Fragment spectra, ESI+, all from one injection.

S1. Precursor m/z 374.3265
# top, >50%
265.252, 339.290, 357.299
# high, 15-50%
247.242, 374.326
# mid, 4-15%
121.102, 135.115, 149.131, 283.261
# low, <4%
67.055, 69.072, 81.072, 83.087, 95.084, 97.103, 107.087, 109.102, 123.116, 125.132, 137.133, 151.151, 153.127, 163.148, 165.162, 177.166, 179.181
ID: Lipid MG 18:1 (C21H40O4, [M+NH4]+); chains and positions are not fixed. tR 3.0 min.
Peak formulas, by exact mass: m/z 247.242 C18H31+ (loss of C3H13NO4); m/z 265.252 C18H33O+ (loss of C3H11NO3); m/z 283.261 C18H35O2+ (loss of C3H9NO2); m/z 339.290 C21H39O3+ (loss of H2O + NH3); m/z 357.299 C21H41O4+ (loss of NH3); m/z 374.326 C21H44NO4+ precursor

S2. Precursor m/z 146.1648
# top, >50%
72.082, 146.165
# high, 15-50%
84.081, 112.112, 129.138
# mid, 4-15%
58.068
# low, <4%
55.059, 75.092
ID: spermidine, C7H19N3, [M+H]+, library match (level 2). SMILES NCCCCNCCCN. (Organic nitrogen compounds / Organonitrogen compounds). tR 3.0 min.
Peak formulas, by exact mass: m/z 72.082 C4H10N+ (piece *CCCCN); m/z 75.092 C3H11N2+ (loss of C4H9N); m/z 129.138 C7H17N2+ (loss of NH3); m/z 146.165 C7H20N3+ precursor

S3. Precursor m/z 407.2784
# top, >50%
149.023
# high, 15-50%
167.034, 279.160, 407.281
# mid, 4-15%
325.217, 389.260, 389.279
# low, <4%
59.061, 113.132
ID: Likely formula C24H38O5 ([M+H]+, ion C24H39O5+). Class: Benzene and substituted derivatives. tR 2.0 min.
Peak formulas, by exact mass: m/z 149.023 C8H5O3+; m/z 167.034 C8H7O4+; m/z 279.160 C16H23O4+ (loss of C8H16O); m/z 325.217 C22H29O2+ (loss of C2H10O3); m/z 407.281 C24H39O5+ precursor

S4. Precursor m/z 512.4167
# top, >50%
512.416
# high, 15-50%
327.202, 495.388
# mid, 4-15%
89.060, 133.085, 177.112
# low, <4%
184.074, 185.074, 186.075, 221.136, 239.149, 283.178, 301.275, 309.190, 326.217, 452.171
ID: Likely formula C26H54O8 ([M+NH4]+, ion C26H58NO8+). Class: Organooxygen compounds. tR 1.8 min.
Ranked candidates for C26H54O8 [M+NH4]+: Dodecylheptaglycol, CCCCCCCCCCCCOCCOCCOCCOCCOCCOCCOCCO (18%); CCCCCCCCCCC(C)OCCOCCOCCOCCOCCOCCOCCO (in silico) (7%); CCCCCCCC(CCCC)OCCOCCOCCOCCOCCOCCOCCO (6%); none of these (69%)
Peak formulas, by exact mass: m/z 89.060 C4H9O2+; m/z 133.085 C6H13O3+; m/z 177.112 C8H17O4+; m/z 327.202 C14H31O8+ (loss of C12H27N); m/z 495.388 C26H55O8+ (loss of NH3); m/z 512.416 C26H58NO8+ precursor

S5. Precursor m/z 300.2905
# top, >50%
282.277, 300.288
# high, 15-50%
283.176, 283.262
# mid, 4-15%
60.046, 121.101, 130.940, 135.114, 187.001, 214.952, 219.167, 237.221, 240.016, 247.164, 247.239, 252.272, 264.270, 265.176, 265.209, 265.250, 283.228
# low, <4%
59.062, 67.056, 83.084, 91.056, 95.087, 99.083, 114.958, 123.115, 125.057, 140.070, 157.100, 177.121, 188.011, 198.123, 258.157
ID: Ion formula C18H38NO2+; adduct and structure open. tR 1.5 min.
Peak formulas, by exact mass: m/z 121.101 C9H13+ (loss of C9H25NO2); m/z 237.221 C16H29O+ (loss of C2H9NO); m/z 264.270 C18H34N+ (loss of 2 H2O); m/z 282.277 C18H36NO+ (loss of H2O); m/z 283.262 C18H35O2+ (loss of NH3); m/z 300.288 C18H38NO2+ precursor

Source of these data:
Sample origin: Homo sapiens
Genotype: GCKR knockdown (shRNA)
Strain: HuH-7_Lok
Treatment: BSA-oleate
Material: HuH-7_Lok liver cell line cells
Medium: delipidated serum DMEM
Dose: 200 µM oleate for 24 h
Project: Metabolomics Workbench ST000679 - GNPS - Functional genomics study on Non Alcoholic fatty liver disease (NAFLD) - part II
